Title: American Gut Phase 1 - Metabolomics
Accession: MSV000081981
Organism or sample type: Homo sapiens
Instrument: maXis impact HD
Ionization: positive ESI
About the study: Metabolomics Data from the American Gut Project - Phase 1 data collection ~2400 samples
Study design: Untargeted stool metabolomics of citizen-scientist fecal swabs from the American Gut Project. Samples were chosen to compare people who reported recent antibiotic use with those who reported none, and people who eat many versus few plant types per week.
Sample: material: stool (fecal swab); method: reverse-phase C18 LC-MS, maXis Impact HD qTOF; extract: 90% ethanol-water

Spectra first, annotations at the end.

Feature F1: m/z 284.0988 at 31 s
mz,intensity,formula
227.0256,7,
195.1242,7,
180.0349,13,
153.0607,17,
153.0430,13,
152.0560,100,C5H6N5O+
147.1091,8,
132.1014,17,
123.1122,8,
110.0343,9,C4H4N3O+
Feature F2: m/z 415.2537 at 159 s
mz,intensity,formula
415.2539,95,C18H39O10+ (precursor)
371.2267,10,C16H35O9+ (C2H4O lost)
327.2013,6,C14H31O8+ (C4H8O2 lost)
265.1647,6,C12H25O6+
221.1381,15,C10H21O5+
177.1117,49,C8H17O4+
134.0884,8,
133.0853,100,C6H13O3+
89.0591,89,C4H9O2+
87.0434,4,C4H7O2+
Feature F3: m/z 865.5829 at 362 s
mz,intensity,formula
434.2951,28,
433.2928,100,C26H41O5+
416.2885,20,
415.2845,63,C26H39O4+
373.2777,9,
356.2659,29,
355.2617,88,C24H35O2+
337.2516,29,C24H33O+
310.2651,17,C23H34+•
309.2564,51,C23H33+
Feature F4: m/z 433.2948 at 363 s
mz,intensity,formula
416.2877,13,
415.2831,50,C26H39O4+ (H2O lost)
356.2654,24,
355.2633,100,C24H35O2+ (C2H6O3 lost)
337.2510,13,C24H33O+ (C2H8O4 lost)
310.2591,11,
309.2568,50,C23H33+
199.1480,7,C15H19+
147.1161,6,C11H15+
145.1006,15,C11H13+

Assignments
F1 (284.0988): C10H14N5O5+; most likely C10H13N5O5 as [M+H]+. No structure assigned. Likely class: Purine nucleosides.
Structure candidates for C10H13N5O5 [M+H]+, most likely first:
- 11% Guanosine, Nc1nc2c(ncn2C2OC(CO)C(O)C2O)c(=O)[nH]1
- 89% something else
F2 (415.2537): The ion is C18H39O10+. Likely class: Organooxygen compounds.
F3 (865.5829): The ion is C52H81O10+. Likely class: Steroids and steroid derivatives.
F4 (433.2948): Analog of 12-Ketolithocholic acid (CC(CCC(=O)O)C1CCC2C3CCC4CC(O)CCC4(C)C3CC(=O)C12C); mass difference +42.0106, +C2H2O. Ion C26H41O5+, neutral C26H40O5. The link is tentative.
